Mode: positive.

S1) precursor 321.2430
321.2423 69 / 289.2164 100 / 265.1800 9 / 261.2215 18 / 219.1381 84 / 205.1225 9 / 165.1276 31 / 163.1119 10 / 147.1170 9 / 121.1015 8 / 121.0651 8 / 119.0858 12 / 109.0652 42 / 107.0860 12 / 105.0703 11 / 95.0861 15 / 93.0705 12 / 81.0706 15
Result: Composition C20H33O3+; not identified further. Estimated probability 1.00. Elutes at 345 s.

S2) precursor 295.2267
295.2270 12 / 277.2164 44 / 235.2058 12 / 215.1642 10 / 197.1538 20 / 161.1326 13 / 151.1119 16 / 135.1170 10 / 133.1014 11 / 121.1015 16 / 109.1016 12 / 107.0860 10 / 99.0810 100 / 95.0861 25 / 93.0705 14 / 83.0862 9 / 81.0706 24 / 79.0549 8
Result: Composition C18H31O3+; not identified further. Estimated probability 1.00. Elutes at 346 s.

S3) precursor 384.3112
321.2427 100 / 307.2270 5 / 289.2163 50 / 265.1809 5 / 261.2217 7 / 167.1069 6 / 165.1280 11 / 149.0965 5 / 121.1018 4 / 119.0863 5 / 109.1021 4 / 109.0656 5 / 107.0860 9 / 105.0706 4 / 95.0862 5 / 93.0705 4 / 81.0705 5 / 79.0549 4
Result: Composition C22H42NO4+; not identified further. Estimated probability 0.98. Elutes at 347 s.

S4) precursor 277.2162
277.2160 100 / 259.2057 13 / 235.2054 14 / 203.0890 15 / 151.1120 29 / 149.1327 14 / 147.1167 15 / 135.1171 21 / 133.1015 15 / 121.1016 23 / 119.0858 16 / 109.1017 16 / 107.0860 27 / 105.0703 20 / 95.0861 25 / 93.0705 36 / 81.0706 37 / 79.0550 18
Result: Composition C18H29O2+; not identified further. Estimated probability 1.00. Elutes at 348 s.

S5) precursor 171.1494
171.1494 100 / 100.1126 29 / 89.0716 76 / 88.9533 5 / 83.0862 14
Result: Ion C9H19N2O+, likely [M+H]+ of C9H18N2O; structure open. Estimated probability 0.97. Elutes at 350 s.
Structure candidates for C9H18N2O [M+H]+, most likely first: 1-Cyclohexyl-3-ethylurea, CCNC(=O)NC1CCCCC1 (0.24); 2-amino-N-cyclohexylpropanamide, CC(N)C(=O)NC1CCCCC1 (0.07); something else (0.69)

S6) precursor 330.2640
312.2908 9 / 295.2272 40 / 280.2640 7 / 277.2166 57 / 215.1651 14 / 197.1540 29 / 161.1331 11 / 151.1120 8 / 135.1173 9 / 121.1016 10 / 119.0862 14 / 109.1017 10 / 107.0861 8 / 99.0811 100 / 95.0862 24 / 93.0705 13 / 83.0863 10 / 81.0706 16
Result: Ion C18H36NO4+, likely [M+NH4]+ of C18H32O4; structure open. Estimated probability 0.93. Elutes at 353 s.

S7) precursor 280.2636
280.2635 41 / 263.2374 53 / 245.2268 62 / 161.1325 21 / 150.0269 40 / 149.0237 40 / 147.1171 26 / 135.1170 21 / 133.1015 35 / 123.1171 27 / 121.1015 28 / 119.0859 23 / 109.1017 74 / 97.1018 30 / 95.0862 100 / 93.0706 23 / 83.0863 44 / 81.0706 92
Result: Composition C18H34NO+; not identified further. Estimated probability 0.99. Elutes at 354 s.

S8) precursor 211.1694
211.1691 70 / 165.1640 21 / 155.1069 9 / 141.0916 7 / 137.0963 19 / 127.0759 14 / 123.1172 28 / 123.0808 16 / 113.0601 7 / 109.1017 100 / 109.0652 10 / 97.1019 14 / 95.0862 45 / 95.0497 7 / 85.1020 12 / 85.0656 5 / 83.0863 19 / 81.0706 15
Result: Ion C13H23O2+, likely [M+H]+ of C13H22O2; structure open. Estimated probability 0.99. Elutes at 355 s.

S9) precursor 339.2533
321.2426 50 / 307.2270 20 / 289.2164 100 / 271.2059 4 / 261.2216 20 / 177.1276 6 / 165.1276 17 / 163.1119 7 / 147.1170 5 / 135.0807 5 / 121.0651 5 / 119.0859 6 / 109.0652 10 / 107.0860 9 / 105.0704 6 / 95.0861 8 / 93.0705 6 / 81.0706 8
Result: Composition C20H35O4+; not identified further. Estimated probability 1.00. Elutes at 357 s.

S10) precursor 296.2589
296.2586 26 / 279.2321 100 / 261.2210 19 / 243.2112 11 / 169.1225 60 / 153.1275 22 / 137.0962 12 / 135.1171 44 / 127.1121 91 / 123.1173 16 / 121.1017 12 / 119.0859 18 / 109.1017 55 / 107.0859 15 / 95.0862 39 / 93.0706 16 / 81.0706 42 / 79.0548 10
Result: Composition C18H34NO2+; not identified further. Estimated probability 0.98. Elutes at 358 s.

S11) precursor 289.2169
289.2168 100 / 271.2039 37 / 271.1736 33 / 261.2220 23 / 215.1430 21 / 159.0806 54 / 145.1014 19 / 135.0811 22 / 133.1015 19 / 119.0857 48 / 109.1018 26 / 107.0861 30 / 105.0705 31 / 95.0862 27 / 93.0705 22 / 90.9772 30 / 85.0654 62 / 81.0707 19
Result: Composition C19H29O2+; not identified further. Estimated probability 1.00. Elutes at 358 s.

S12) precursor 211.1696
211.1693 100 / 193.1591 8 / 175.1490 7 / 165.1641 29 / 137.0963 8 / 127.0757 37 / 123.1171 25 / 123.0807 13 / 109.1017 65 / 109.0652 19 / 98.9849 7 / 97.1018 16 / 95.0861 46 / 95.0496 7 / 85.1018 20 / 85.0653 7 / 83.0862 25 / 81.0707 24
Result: Ion C13H23O2+, likely [M+H]+ of C13H22O2; structure open. Estimated probability 0.94. Elutes at 360 s.
Structure candidates for C13H22O2 [M+H]+, most likely first: 2-heptyl-3,4-dimethyl-2H-furan-5-one, CCCCCCCC1OC(=O)C(C)=C1C (0.17); 5-methyl-3-(5-methylheptyl)furan-2(5H)-one, CCC(C)CCCCC1=CC(C)OC1=O (0.04); 3-nonylideneoxolan-2-one, CCCCCCCCC=C1CCOC1=O (0.03); something else (0.76)

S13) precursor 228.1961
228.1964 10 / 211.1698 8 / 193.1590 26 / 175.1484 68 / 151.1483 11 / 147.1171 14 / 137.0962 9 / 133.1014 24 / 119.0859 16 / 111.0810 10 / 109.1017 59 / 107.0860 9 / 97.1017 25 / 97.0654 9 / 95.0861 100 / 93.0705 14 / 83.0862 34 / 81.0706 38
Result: Composition C13H26NO2+; not identified further. Likely class: Fatty Acyls. Estimated probability 1.00. Elutes at 360 s.

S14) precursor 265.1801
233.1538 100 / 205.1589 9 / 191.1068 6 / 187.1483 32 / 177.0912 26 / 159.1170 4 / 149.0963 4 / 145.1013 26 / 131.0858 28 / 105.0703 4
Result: Ion C16H25O3+, likely [M+H]+ of C16H24O3; structure open. Estimated probability 0.70. Elutes at 364 s.

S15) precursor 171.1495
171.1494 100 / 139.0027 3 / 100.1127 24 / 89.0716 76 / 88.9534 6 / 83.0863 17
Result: Ion C9H19N2O+, likely [M+H]+ of C9H18N2O; structure open. Estimated probability 0.96. Elutes at 368 s.
Structure candidates for C9H18N2O [M+H]+, most likely first: 1-Cyclohexyl-3-ethylurea, CCNC(=O)NC1CCCCC1 (0.23); 2-amino-N-cyclohexylpropanamide, CC(N)C(=O)NC1CCCCC1 (0.07); something else (0.70)

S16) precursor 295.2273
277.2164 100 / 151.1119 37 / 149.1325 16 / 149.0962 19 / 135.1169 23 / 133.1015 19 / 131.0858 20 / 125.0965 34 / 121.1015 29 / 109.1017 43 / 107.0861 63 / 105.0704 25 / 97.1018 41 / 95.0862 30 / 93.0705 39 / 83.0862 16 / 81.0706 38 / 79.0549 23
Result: Composition C18H31O3+; not identified further. Estimated probability 1.00. Elutes at 373 s.

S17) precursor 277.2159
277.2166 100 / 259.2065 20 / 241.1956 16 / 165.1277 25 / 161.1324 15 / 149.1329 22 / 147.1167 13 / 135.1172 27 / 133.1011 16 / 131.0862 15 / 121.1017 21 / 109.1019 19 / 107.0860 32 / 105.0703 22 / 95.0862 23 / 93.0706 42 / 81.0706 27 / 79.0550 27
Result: Composition C18H29O2+; not identified further. Possibly formed in the source. Estimated probability 1.00. Elutes at 376 s.

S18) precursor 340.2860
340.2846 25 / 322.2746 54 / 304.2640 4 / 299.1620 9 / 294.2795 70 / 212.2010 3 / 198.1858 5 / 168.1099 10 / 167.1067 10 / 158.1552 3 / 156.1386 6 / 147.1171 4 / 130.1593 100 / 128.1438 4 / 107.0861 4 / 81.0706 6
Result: Ion C20H38NO3+, likely [M+H]+ of C20H37NO3; structure open. Likely class: Fatty Acyls. Estimated probability 0.99. Elutes at 378 s.

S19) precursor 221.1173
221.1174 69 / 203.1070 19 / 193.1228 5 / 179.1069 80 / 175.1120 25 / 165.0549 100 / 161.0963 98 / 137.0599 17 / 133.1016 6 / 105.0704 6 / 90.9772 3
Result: Composition C13H17O3+; not identified further. Estimated probability 1.00. Elutes at 379 s.

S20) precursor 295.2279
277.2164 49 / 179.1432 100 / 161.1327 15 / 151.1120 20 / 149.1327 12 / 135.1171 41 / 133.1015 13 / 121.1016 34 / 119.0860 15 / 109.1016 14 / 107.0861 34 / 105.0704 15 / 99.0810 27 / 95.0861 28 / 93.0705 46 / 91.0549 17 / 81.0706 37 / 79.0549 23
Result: Composition C18H31O3+; not identified further. Estimated probability 1.00. Elutes at 380 s.

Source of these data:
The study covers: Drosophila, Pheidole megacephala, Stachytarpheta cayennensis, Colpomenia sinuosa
Instrument: Q Exactive
Sample metadata: extract: methanol (100%); latitude and longitude as deposited: 21.64 N, 158.07 W; method: C18 reverse phase, positive mode, Q Exactive; material: seawater dissolved organic matter
Study: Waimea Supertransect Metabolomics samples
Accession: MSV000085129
